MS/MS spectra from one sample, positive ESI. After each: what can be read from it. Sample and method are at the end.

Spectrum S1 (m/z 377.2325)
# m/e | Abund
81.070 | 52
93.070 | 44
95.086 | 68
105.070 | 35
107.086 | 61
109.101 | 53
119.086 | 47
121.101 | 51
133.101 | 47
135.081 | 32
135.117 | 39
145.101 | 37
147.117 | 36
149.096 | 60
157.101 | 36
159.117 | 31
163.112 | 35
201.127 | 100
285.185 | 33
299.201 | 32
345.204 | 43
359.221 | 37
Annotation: Not annotated. RT = 626 s

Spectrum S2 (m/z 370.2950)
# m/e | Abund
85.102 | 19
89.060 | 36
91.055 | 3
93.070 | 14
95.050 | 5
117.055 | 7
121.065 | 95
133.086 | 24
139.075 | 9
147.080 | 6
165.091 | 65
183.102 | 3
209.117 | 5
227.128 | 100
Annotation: Ion C21H40NO4+, likely [M+NH4]+ of C21H36O4; structure open. RT = 645 s.
Possible structures for C21H36O4 [M+NH4]+ (probability): CCCCCCC(C)(C)c1ccc(OCCOCCOCCO)cc1 (0.29); other (0.71)
Annotated peaks: 85.102 C6H13+; 93.070 C7H9+; 95.050 C6H7O+; 117.055 C5H9O3+; 121.065 C8H9O+; 139.075 C8H11O2+; 147.080 C10H11O+; 165.091 C10H13O2+; 227.128 C12H19O4+

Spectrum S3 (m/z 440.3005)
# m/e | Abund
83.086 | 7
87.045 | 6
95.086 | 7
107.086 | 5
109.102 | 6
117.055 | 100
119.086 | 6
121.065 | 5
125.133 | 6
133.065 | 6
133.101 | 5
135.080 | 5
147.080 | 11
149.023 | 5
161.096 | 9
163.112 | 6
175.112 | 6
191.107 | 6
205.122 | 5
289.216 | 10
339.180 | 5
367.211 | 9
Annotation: Ion C24H42NO6+, likely [M+NH4]+ of C24H38O6; structure open. RT = 644 s.
Annotated peaks: 83.086 C6H11+; 87.045 C4H7O2+; 95.086 C7H11+; 107.086 C8H11+; 109.102 C8H13+; 117.055 C5H9O3+; 119.086 C9H11+; 121.065 C8H9O+; 125.133 C9H17+; 133.065 C9H9O+; 147.080 C10H11O+; 149.023 C8H5O3+; 161.096 C11H13O+; 163.112 C11H15O+; 175.112 C12H15O+; 191.107 C12H15O2+; 205.122 C13H17O2+; 289.216 C19H29O2+; 339.180 C18H27O6+; 367.211 C20H31O6+ (loss of C4H11N)

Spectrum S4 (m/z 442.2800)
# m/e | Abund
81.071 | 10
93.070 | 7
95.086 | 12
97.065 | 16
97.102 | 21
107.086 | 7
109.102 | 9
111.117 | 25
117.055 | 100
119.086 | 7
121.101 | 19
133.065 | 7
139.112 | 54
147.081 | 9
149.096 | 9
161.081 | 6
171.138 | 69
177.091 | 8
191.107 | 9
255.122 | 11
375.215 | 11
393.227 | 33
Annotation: Ion C23H40NO7+, likely [M+NH4]+ of C23H36O7; structure open. RT = 629 s.
Annotated peaks: 81.071 C6H9+; 93.070 C7H9+; 95.086 C7H11+; 97.065 C6H9O+; 97.102 C7H13+; 107.086 C8H11+; 109.102 C8H13+; 111.117 C8H15+; 117.055 C5H9O3+; 119.086 C9H11+; 133.065 C9H9O+; 139.112 C9H15O+; 147.081 C10H11O+; 149.096 C10H13O+; 161.081 C7H13O4+; 171.138 C10H19O2+; 177.091 C11H13O2+; 191.107 C12H15O2+; 255.122 C13H19O5+; 393.227 C22H33O6+ (loss of CH7NO)

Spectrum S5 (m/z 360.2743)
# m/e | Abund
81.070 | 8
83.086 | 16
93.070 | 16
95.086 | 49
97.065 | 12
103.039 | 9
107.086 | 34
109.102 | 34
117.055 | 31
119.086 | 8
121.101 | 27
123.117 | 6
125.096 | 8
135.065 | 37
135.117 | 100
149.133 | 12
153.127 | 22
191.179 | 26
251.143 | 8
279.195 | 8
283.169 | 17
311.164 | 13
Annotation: Ion C19H38NO5+, likely [M+NH4]+ of C19H34O5; structure open. RT = 627 s.
Annotated peaks: 81.070 C6H9+; 83.086 C6H11+; 93.070 C7H9+; 95.086 C7H11+; 97.065 C6H9O+; 103.039 C4H7O3+; 107.086 C8H11+; 109.102 C8H13+; 117.055 C5H9O3+; 119.086 C9H11+; 123.117 C9H15+; 125.096 C8H13O+; 135.117 C10H15+; 149.133 C11H17+; 153.127 C10H17O+; 191.179 C14H23+; 279.195 C17H27O3+ (loss of C2H11NO2)

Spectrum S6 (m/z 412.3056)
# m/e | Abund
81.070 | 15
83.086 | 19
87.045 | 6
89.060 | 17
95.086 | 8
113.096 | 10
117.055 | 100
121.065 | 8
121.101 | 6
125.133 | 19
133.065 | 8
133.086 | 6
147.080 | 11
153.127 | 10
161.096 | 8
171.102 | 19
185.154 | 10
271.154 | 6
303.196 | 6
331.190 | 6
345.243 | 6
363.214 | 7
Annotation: Ion C23H42NO5+, likely [M+NH4]+ of C23H38O5; structure open. RT = 636 s.
Annotated peaks: 81.070 C6H9+; 83.086 C6H11+; 87.045 C4H7O2+; 95.086 C7H11+; 113.096 C7H13O+; 117.055 C5H9O3+; 121.065 C8H9O+; 125.133 C9H17+; 133.065 C9H9O+; 147.080 C10H11O+; 153.127 C10H17O+; 161.096 C11H13O+; 171.102 C9H15O3+; 185.154 C11H21O2+; 271.154 C14H23O5+; 345.243 C22H33O3+ (loss of CH9NO2)

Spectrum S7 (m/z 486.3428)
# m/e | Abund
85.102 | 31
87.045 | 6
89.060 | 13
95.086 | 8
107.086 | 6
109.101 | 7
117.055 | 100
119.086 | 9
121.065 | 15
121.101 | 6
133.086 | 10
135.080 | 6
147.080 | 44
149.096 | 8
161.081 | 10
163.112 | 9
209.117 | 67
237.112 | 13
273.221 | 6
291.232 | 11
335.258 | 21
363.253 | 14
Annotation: Ion C26H48NO7+, likely [M+NH4]+ of C26H44O7; structure open. RT = 644 s.
Annotated peaks: 85.102 C6H13+; 87.045 C4H7O2+; 95.086 C7H11+; 107.086 C8H11+; 109.101 C8H13+; 117.055 C5H9O3+; 119.086 C9H11+; 121.065 C8H9O+; 147.080 C10H11O+; 149.096 C10H13O+; 161.081 C7H13O4+; 163.112 C11H15O+; 209.117 C12H17O3+; 237.112 C13H17O4+; 291.232 C19H31O2+; 335.258 C21H35O3+

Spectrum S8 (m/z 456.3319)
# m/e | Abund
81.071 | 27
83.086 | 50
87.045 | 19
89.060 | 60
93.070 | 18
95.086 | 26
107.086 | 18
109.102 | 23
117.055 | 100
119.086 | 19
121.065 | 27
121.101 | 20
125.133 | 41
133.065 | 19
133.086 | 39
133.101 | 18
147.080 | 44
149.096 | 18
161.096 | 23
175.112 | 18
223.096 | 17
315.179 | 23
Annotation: Ion C25H46NO6+, likely [M+NH4]+ of C25H42O6; structure open. RT = 636 s.
Annotated peaks: 81.071 C6H9+; 83.086 C6H11+; 87.045 C4H7O2+; 93.070 C7H9+; 95.086 C7H11+; 107.086 C8H11+; 109.102 C8H13+; 117.055 C5H9O3+; 119.086 C9H11+; 121.065 C8H9O+; 125.133 C9H17+; 133.065 C9H9O+; 147.080 C10H11O+; 149.096 C10H13O+; 161.096 C11H13O+; 175.112 C12H15O+; 223.096 C12H15O4+

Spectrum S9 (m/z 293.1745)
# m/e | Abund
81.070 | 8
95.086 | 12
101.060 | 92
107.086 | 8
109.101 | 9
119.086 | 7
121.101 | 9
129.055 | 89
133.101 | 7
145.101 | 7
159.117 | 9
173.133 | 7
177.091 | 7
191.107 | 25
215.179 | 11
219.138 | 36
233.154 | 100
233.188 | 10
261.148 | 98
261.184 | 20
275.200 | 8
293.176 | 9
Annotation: Ion C17H25O4+, likely [M+H]+ of C17H24O4; structure open. RT = 632 s.
Possible structures for C17H24O4 [M+H]+ (probability): COC(=O)CCCC(=O)c1cc(C(C)C)c(OC)cc1C (0.11); methyl 5-(4-ethoxy-2,3,6-trimethylphenyl)-5-oxopentanoate, CCOc1cc(C)c(C(=O)CCCC(=O)OC)c(C)c1C (0.06); other (0.83)
Annotated peaks: 81.070 C6H9+; 95.086 C7H11+; 101.060 C5H9O2+; 107.086 C8H11+; 109.101 C8H13+; 119.086 C9H11+; 129.055 C6H9O3+; 159.117 C12H15+; 173.133 C13H17+; 177.091 C11H13O2+; 191.107 C12H15O2+; 215.179 C16H23+ (loss of CH2O4); 219.138 C14H19O2+ (loss of C3H6O2); 233.154 C15H21O2+ (loss of C2H4O2); 261.148 C16H21O3+ (loss of CH4O); 293.176 C17H25O4+ precursor

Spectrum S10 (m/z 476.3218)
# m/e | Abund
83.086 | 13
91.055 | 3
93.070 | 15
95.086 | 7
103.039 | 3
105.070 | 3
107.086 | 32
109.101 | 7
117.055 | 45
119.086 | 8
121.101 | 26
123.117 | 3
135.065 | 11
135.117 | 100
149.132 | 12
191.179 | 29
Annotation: Ion C24H46NO8+, likely [M+NH4]+ of C24H42O8; structure open. RT = 639 s.
Annotated peaks: 83.086 C6H11+; 93.070 C7H9+; 95.086 C7H11+; 107.086 C8H11+; 109.101 C8H13+; 117.055 C5H9O3+; 119.086 C9H11+; 135.117 C10H15+; 149.132 C11H17+; 191.179 C14H23+

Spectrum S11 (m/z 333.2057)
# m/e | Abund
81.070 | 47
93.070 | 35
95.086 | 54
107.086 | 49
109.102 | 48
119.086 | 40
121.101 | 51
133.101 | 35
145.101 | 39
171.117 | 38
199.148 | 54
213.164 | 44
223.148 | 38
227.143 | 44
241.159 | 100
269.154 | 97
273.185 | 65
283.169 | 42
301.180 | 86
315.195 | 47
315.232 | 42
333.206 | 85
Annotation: The ion is C20H29O4+. RT = 633 s.
Annotated peaks: 81.070 C6H9+; 93.070 C7H9+; 95.086 C7H11+; 107.086 C8H11+; 109.102 C8H13+; 119.086 C9H11+; 171.117 C13H15+; 199.148 C15H19+; 213.164 C16H21+; 223.148 C17H19+; 227.143 C16H19O+; 241.159 C17H21O+ (loss of C3H8O3); 269.154 C18H21O2+ (loss of C2H8O2); 273.185 C18H25O2+ (loss of C2H4O2); 283.169 C19H23O2+ (loss of CH6O2); 301.180 C19H25O3+ (loss of CH4O); 315.195 C20H27O3+ (loss of H2O); 333.206 C20H29O4+ precursor

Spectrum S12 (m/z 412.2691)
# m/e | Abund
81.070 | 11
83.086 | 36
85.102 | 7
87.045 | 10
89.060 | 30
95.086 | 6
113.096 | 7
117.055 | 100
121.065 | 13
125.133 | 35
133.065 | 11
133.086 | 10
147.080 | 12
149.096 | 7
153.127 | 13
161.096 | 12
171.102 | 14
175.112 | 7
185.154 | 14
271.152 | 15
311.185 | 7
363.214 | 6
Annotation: Ion C22H38NO6+, likely [M+NH4]+ of C22H34O6; structure open. RT = 631 s.
Annotated peaks: 81.070 C6H9+; 83.086 C6H11+; 85.102 C6H13+; 87.045 C4H7O2+; 95.086 C7H11+; 113.096 C7H13O+; 117.055 C5H9O3+; 121.065 C8H9O+; 125.133 C9H17+; 133.065 C9H9O+; 147.080 C10H11O+; 149.096 C10H13O+; 153.127 C10H17O+; 161.096 C11H13O+; 171.102 C9H15O3+; 175.112 C12H15O+; 185.154 C11H21O2+; 311.185 C17H27O5+

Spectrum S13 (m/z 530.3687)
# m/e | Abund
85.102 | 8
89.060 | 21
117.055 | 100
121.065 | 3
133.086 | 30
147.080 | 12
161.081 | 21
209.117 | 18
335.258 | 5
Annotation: Ion C28H52NO8+, likely [M+NH4]+ of C28H48O8; structure open. RT = 636 s.
Possible structures for C28H48O8 [M+NH4]+ (probability): CCCCCCCCCc1ccc(OCCOCCOCCOCCOCCOCC(=O)OC)cc1 (0.10); CCCCCCCCCc1ccc(OCCOCCOCCOCCOCCOCCC(=O)O)cc1 (0.04); other (0.86)
Annotated peaks: 85.102 C6H13+; 117.055 C5H9O3+; 147.080 C10H11O+; 161.081 C7H13O4+; 209.117 C12H17O3+; 335.258 C21H35O3+

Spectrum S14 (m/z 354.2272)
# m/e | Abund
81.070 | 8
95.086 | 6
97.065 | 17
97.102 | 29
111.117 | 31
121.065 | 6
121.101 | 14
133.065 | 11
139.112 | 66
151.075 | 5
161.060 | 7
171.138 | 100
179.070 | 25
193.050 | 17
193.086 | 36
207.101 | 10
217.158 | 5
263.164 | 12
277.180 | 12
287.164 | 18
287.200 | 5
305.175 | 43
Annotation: Ion C19H32NO5+, likely [M+NH4]+ of C19H28O5; structure open. RT = 628 s.
Annotated peaks: 81.070 C6H9+; 95.086 C7H11+; 97.065 C6H9O+; 97.102 C7H13+; 111.117 C8H15+; 121.065 C8H9O+; 133.065 C9H9O+; 139.112 C9H15O+; 151.075 C9H11O2+; 161.060 C10H9O2+; 171.138 C10H19O2+; 179.070 C10H11O3+; 193.050 C10H9O4+; 193.086 C11H13O3+; 207.101 C12H15O3+; 217.158 C15H21O+; 263.164 C16H23O3+ (loss of C3H9NO2); 277.180 C17H25O3+ (loss of C2H7NO2); 287.164 C18H23O3+ (loss of CH9NO2); 305.175 C18H25O4+ (loss of CH7NO)

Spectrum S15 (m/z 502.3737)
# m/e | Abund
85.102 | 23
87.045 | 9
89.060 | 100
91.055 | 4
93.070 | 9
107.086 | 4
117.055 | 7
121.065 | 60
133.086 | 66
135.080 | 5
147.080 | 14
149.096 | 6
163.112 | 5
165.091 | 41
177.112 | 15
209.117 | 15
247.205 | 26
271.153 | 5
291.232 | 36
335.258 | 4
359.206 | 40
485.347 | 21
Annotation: The ion is C27H52NO7+. RT = 636 s.
Annotated peaks: 85.102 C6H13+; 87.045 C4H7O2+; 91.055 C7H7+; 93.070 C7H9+; 117.055 C5H9O3+; 121.065 C8H9O+; 147.080 C10H11O+; 149.096 C10H13O+; 163.112 C11H15O+; 165.091 C10H13O2+; 209.117 C12H17O3+; 247.205 C17H27O+; 271.153 C14H23O5+; 359.206 C18H31O7+; 485.347 C27H49O7+ (loss of NH3)

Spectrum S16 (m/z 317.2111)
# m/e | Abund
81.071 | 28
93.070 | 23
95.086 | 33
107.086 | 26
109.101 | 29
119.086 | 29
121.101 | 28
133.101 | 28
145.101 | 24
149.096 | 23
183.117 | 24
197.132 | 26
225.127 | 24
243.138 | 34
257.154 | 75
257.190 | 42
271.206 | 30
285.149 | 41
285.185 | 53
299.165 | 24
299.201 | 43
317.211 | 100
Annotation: The ion is C20H29O3+. RT = 628 s.
Annotated peaks: 81.071 C6H9+; 93.070 C7H9+; 95.086 C7H11+; 107.086 C8H11+; 109.101 C8H13+; 119.086 C9H11+; 149.096 C10H13O+; 183.117 C14H15+; 197.132 C15H17+; 243.138 C16H19O2+ (loss of C4H10O); 257.154 C17H21O2+ (loss of C3H8O); 257.190 C18H25O+ (loss of C2H4O2); 271.206 C19H27O+ (loss of CH2O2); 285.185 C19H25O2+ (loss of CH4O); 299.201 C20H27O2+ (loss of H2O); 317.211 C20H29O3+ precursor

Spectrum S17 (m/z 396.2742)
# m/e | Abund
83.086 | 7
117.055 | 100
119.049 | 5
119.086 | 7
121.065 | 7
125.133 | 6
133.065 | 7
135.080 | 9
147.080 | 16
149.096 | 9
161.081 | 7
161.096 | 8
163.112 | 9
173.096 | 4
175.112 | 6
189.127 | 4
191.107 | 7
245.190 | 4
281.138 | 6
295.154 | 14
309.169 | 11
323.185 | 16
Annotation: Ion C22H38NO5+, likely [M+NH4]+ of C22H34O5; structure open. RT = 647 s.
Annotated peaks: 83.086 C6H11+; 117.055 C5H9O3+; 119.049 C8H7O+; 119.086 C9H11+; 121.065 C8H9O+; 125.133 C9H17+; 133.065 C9H9O+; 147.080 C10H11O+; 149.096 C10H13O+; 161.081 C7H13O4+; 161.096 C11H13O+; 163.112 C11H15O+; 173.096 C12H13O+; 175.112 C12H15O+; 189.127 C13H17O+; 191.107 C12H15O2+; 245.190 C17H25O+; 281.138 C15H21O5+; 295.154 C16H23O5+; 309.169 C17H25O5+ (loss of C5H13N); 323.185 C18H27O5+ (loss of C4H11N)

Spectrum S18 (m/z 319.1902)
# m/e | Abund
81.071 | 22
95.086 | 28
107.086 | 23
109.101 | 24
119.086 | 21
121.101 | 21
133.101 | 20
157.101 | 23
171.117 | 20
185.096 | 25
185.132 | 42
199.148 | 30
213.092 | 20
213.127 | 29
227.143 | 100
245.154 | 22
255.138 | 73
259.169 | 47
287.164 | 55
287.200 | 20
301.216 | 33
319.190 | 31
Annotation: The ion is C19H27O4+. RT = 625 s.
Annotated peaks: 81.071 C6H9+; 95.086 C7H11+; 107.086 C8H11+; 109.101 C8H13+; 119.086 C9H11+; 157.101 C12H13+; 171.117 C13H15+; 185.096 C13H13O+; 185.132 C14H17+; 199.148 C15H19+; 213.127 C15H17O+; 227.143 C16H19O+ (loss of C3H8O3); 245.154 C16H21O2+ (loss of C3H6O2); 255.138 C17H19O2+ (loss of C2H8O2); 259.169 C17H23O2+ (loss of C2H4O2); 287.164 C18H23O3+ (loss of CH4O); 319.190 C19H27O4+ precursor

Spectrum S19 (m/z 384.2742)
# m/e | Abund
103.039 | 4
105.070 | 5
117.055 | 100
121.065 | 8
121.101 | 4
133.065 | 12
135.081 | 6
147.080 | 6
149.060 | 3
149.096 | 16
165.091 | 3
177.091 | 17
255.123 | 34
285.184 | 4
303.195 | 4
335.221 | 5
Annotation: Ion C21H38NO5+, likely [M+NH4]+ of C21H34O5; structure open. Likely class: Benzene and substituted derivatives. RT = 643 s.
Possible structures for C21H34O5 [M+NH4]+ (probability): COC(=O)COCCOCCOc1ccc(C(C)(C)CC(C)(C)C)cc1 (in silico) (0.17); other (0.83)
Annotated peaks: 105.070 C8H9+; 117.055 C5H9O3+; 121.065 C8H9O+; 133.065 C9H9O+; 147.080 C10H11O+; 149.096 C10H13O+; 177.091 C11H13O2+; 255.123 C13H19O5+

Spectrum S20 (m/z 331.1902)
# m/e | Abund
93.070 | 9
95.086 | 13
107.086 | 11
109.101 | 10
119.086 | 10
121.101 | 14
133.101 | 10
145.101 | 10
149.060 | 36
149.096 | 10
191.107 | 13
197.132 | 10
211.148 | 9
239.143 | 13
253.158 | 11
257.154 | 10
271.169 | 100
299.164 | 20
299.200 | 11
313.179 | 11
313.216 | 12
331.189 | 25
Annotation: The ion is C20H27O4+. RT = 625 s.
Annotated peaks: 93.070 C7H9+; 95.086 C7H11+; 107.086 C8H11+; 109.101 C8H13+; 119.086 C9H11+; 149.060 C9H9O2+; 149.096 C10H13O+; 191.107 C12H15O2+; 197.132 C15H17+; 211.148 C16H19+; 239.143 C17H19O+ (loss of C3H8O3); 253.158 C18H21O+ (loss of C2H6O3); 257.154 C17H21O2+ (loss of C3H6O2); 271.169 C18H23O2+ (loss of C2H4O2); 299.164 C19H23O3+ (loss of CH4O); 313.179 C20H25O3+ (loss of H2O); 331.189 C20H27O4+ precursor

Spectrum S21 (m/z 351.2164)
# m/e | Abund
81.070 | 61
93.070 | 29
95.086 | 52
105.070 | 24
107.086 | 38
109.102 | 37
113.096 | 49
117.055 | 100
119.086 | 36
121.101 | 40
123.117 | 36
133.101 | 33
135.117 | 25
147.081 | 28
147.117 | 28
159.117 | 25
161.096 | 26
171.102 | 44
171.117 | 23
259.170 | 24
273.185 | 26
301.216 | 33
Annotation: The ion is C20H31O5+. RT = 626 s.
Annotated peaks: 81.070 C6H9+; 93.070 C7H9+; 95.086 C7H11+; 105.070 C8H9+; 107.086 C8H11+; 109.102 C8H13+; 113.096 C7H13O+; 117.055 C5H9O3+; 119.086 C9H11+; 123.117 C9H15+; 135.117 C10H15+; 147.081 C10H11O+; 147.117 C11H15+; 159.117 C12H15+; 161.096 C11H13O+; 171.102 C9H15O3+; 171.117 C13H15+; 259.170 C17H23O2+ (loss of C3H8O3); 273.185 C18H25O2+ (loss of C2H6O3)

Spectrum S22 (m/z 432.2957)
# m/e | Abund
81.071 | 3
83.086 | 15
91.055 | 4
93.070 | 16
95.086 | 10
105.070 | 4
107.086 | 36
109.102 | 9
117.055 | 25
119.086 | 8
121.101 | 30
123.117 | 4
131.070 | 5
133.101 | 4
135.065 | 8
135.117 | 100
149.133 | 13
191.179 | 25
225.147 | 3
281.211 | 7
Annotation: Ion C22H42NO7+, likely [M+NH4]+ of C22H38O7; structure open. RT = 643 s.
Annotated peaks: 83.086 C6H11+; 91.055 C7H7+; 93.070 C7H9+; 95.086 C7H11+; 105.070 C8H9+; 107.086 C8H11+; 109.102 C8H13+; 117.055 C5H9O3+; 119.086 C9H11+; 131.070 C6H11O3+; 135.117 C10H15+; 149.133 C11H17+; 191.179 C14H23+; 281.211 C17H29O3+

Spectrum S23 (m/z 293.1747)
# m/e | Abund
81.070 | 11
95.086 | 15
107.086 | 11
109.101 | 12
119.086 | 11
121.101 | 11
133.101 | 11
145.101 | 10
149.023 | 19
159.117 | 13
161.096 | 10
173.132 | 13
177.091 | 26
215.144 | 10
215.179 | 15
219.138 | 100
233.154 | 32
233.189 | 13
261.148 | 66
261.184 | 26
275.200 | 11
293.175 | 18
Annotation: The ion is C17H25O4+. RT = 625 s.
Annotated peaks: 81.070 C6H9+; 95.086 C7H11+; 107.086 C8H11+; 109.101 C8H13+; 119.086 C9H11+; 149.023 C8H5O3+; 159.117 C12H15+; 161.096 C11H13O+; 173.132 C13H17+; 177.091 C11H13O2+; 215.144 C15H19O+ (loss of C2H6O3); 215.179 C16H23+ (loss of CH2O4); 219.138 C14H19O2+ (loss of C3H6O2); 233.154 C15H21O2+ (loss of C2H4O2); 261.148 C16H21O3+ (loss of CH4O); 293.175 C17H25O4+ precursor

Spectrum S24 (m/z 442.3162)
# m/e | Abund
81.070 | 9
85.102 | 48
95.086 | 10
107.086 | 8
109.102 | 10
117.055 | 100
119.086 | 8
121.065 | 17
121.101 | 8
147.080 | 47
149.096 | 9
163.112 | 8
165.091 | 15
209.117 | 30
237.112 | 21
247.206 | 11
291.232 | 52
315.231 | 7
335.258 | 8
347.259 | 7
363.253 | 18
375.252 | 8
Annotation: Ion C24H44NO6+, likely [M+NH4]+ of C24H40O6; structure open. RT = 644 s.
Annotated peaks: 81.070 C6H9+; 85.102 C6H13+; 95.086 C7H11+; 107.086 C8H11+; 109.102 C8H13+; 117.055 C5H9O3+; 119.086 C9H11+; 121.065 C8H9O+; 147.080 C10H11O+; 149.096 C10H13O+; 163.112 C11H15O+; 165.091 C10H13O2+; 209.117 C12H17O3+; 237.112 C13H17O4+; 247.206 C17H27O+; 291.232 C19H31O2+; 335.258 C21H35O3+; 347.259 C22H35O3+ (loss of C2H9NO3); 363.253 C22H35O4+ (loss of C2H9NO2)

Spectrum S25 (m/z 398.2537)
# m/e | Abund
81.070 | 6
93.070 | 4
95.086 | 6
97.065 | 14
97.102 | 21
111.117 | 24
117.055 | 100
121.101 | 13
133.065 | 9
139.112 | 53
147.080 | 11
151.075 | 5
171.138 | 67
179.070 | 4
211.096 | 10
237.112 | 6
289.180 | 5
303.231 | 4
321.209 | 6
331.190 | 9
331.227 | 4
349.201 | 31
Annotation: Ion C21H36NO6+, likely [M+NH4]+ of C21H32O6; structure open. RT = 631 s.
Annotated peaks: 81.070 C6H9+; 93.070 C7H9+; 95.086 C7H11+; 97.065 C6H9O+; 97.102 C7H13+; 111.117 C8H15+; 117.055 C5H9O3+; 133.065 C9H9O+; 139.112 C9H15O+; 147.080 C10H11O+; 151.075 C9H11O2+; 171.138 C10H19O2+; 179.070 C10H11O3+; 211.096 C11H15O4+; 237.112 C13H17O4+; 289.180 C18H25O3+; 331.190 C20H27O4+ (loss of CH9NO2); 349.201 C20H29O5+ (loss of CH7NO)

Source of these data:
Source given for the study: environmental samples
MS platform: Q Exactive
Study design: Coastal seawater samples from Algoa Bay, South Africa, collected in 2019, were extracted and profiled by untargeted LC-MS/MS to characterise dissolved organic matter. Runs include DOM samples, Green and Salty sample groups, blanks and pooled QCs.
Preparation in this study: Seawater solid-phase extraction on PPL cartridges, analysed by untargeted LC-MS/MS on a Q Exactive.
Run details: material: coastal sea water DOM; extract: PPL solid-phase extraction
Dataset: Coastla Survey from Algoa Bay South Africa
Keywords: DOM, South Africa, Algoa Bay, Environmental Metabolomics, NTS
